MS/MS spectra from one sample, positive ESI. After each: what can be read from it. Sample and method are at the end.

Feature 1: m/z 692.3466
126.023;16 C2H8NO3S+
145.100;3
159.118;6 C12H15+
161.134;2
177.055;21 C10H9O3+
178.058;4
185.097;3
185.135;3
195.065;3
199.148;5 C15H19+
208.065;8 C7H14NO4S+
209.132;8 C16H17+
211.148;6 C16H19+
213.165;9 C16H21+
225.163;3
227.145;9 C16H19O+
227.184;4
228.149;4
241.196;6 C18H25+
243.179;3
295.244;2
309.221;2
309.260;2
319.242;23 C24H31+
320.247;6
337.254;59 C24H33O+
338.256;18
340.156;2
354.176;4
462.203;2
462.267;100
463.271;32
464.268;7
480.280;5
481.276;3
631.313;5
Annotation: Likely formula C36H53NO10S ([M+H]+, ion C36H54NO10S+). tR 361 s.
Chance of each structure for C36H53NO10S [M+H]+: COc1cc(C=CC(=O)OC2CCC3(C)C(C2)CC(O)C2C3CC(O)C3(C)C(C(C)CCC(=O)NCCS(=O)(=O)O)CCC23)ccc1O (in silico) 17% | not listed 83%

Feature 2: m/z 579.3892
95.085;3
97.066;10 C6H9O+
109.066;3
109.101;3
121.064;4
147.118;3
149.097;4 C10H13O+
149.131;2
161.097;2
163.111;3
163.150;2
173.129;3
175.111;2
177.128;20 C12H17O+
178.131;2
201.162;2
213.164;2
215.144;3
223.206;5 C15H27O+
229.160;2
243.175;2
253.196;3
269.190;5 C19H25O+
271.205;6 C19H27O+
297.225;3
303.272;2
363.305;3
381.316;25 C27H41O+
382.319;8
399.327;53 C27H43O2+
400.331;18
401.332;3
417.338;100 C27H45O3+
418.340;31
419.342;4
Annotation: Likely formula C33H54O8 ([M+H]+, ion C33H55O8+). tR 368 s.

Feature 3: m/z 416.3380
83.087;8 C6H11+
85.028;89 C4H5O2+
86.031;6
95.086;11 C7H11+
107.084;7
109.102;7 C8H13+
119.086;5 C9H11+
131.085;5
133.103;11
135.116;4
143.086;7 C11H11+
144.103;14 C7H14NO2+
145.052;22
145.102;11 C11H13+
147.116;5 C11H15+
149.134;6 C11H17+
159.118;12 C12H15+
161.137;7
173.134;6 C13H17+
175.144;5
201.162;11
204.125;5 C9H18NO4+
213.169;6
215.179;6 C16H23+
237.220;5
241.193;6
255.212;8
287.204;5
289.216;7
303.233;6 C20H31O2+
339.254;10 C20H35O4+ (C3H11NO lost)
397.312;23
398.317;11
399.327;5
414.335;5
416.339;100
Annotation: CAR 16:0;O, C23H45NO5, [M+H]+; acylcarnitine by its class-specific fragments. tR 382 s.

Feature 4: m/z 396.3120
85.029;100 C4H5O2+
95.083;5
97.067;5
123.116;6
131.086;6 C10H11+
137.098;6 C9H13O+
144.102;10 C7H14NO2+
145.105;16
310.141;6
337.239;6 C20H33O4+ (C3H9N lost)
379.315;26
380.324;5
396.314;27 C23H42NO4+ precursor
Annotation: acylcarnitine; CAR 16:2; C23H41NO4; [M+H]+. tR 390 s.

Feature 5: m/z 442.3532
81.071;12 C6H9+
85.029;85 C4H5O2+
95.087;10 C7H11+
109.104;6
121.100;5 C9H13+
133.103;5 C10H13+
135.117;5 C10H15+
136.921;7
144.103;16 C7H14NO2+
145.050;30 C6H9O4+
165.091;28 C10H13O2+
189.164;8 C14H21+
191.180;12 C14H23+
203.180;30 C15H23+
204.183;7
220.218;4
245.225;4
364.331;6
440.173;12
440.340;5
442.353;100 C25H48NO5+ precursor
Annotation: acylcarnitine; CAR 18:1;O; C25H47NO5; [M+H]+. tR 394 s.

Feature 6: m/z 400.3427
85.029;100 C4H5O2+
109.101;10 C8H13+
121.103;5
123.116;6 C9H15+
126.023;8
144.104;11
149.132;8
222.077;6
341.264;13
379.309;6
380.317;21
400.344;52 C23H46NO4+ precursor
Annotation: Composition C23H46NO4+; not identified further. tR 408 s.

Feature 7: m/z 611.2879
251.116;2
285.121;3
298.127;2
299.139;3
311.139;100 C18H19N2O3+
312.142;20
313.154;9
464.238;2
465.236;5 C34H29N2+
505.224;2
537.244;4
583.295;3
611.288;76 C35H39N4O6+ precursor
Annotation: Likely formula C35H38N4O6 ([M+H]+, ion C35H39N4O6+). tR 410 s.
Chance of each structure for C35H38N4O6 [M+H]+: C=CC1=C(C)C(C=c2[nH]c(=Cc3[nH]c(C=C4NC(=O)C(C)=C4C=C)c(C)c3CCC(=O)OC)c(CCC(=O)OC)c2C)=NC1=O 30% | C=CC1=C(C)C(C=C2NC(=O)C(CCC(=O)OC)=C2C)=NC1=Cc1[nH]c(C=C2NC(=O)C(CCC(=O)OC)=C2C)c(C=C)c1C 4% | C=CC1=C(C)C(=O)NC1=Cc1[nH]c(C=c2[nH]c(=CC3=NC(=O)C(C)=C3C=C)c(C)c2CCC(=O)OC)c(CCC(=O)OC)c1C 3% | not listed 63%

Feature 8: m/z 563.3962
95.088;4
97.065;9 C6H9O+
111.117;3
121.065;5 C8H9O+
121.102;3
123.118;3
125.039;3
147.116;4
149.100;3
149.132;4
163.114;3
171.121;3
173.134;5 C13H17+
177.129;20 C12H17O+
178.133;4
203.142;3
207.211;5 C15H27+
215.143;4 C15H19O+
216.149;3
217.160;5 C15H21O+
219.209;3
229.160;3
253.196;3
257.191;7 C18H25O+
271.207;8 C19H27O+
287.270;6
326.290;3
365.326;8
366.320;3
383.333;65 C27H43O+
384.338;13
401.343;100 C27H45O2+
402.345;28
403.355;5
550.159;3
Annotation: Likely formula C33H54O7 ([M+H]+, ion C33H55O7+). Class: Steroids and steroid derivatives. tR 459 s.

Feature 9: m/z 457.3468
86.097;18 C5H12N+
88.022;6 C3H6NS+
99.027;4 C5H7S+
107.085;4
116.055;4
140.106;14
172.079;31 C8H14NOS+
173.079;5
197.079;6
238.256;6
239.258;4
240.269;29 C16H34N+
241.270;6
251.132;4
264.267;8
265.275;5
281.229;9 C18H33S+
298.257;100 C18H36NS+
299.262;24
300.254;9 C17H34NO3+
308.338;6
312.271;4
326.252;6 C19H36NOS+
354.339;12 C22H44NO2+
411.344;6 C24H47N2OS+ (CH2O2 lost)
440.321;10 C25H46NO3S+ (NH3 lost)
455.223;4
455.274;3
457.345;30 C25H49N2O3S+ precursor
Annotation: Likely formula C25H48N2O3S ([M+H]+, ion C25H49N2O3S+). tR 547 s.

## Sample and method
Organism or sample type: Acinonyx jubatus
Mass spectrometer: maXis
Sample metadata: method: C18 positive ESI maXis; material: feces; treatment: original diet (Special Beef); health: healthy
Title: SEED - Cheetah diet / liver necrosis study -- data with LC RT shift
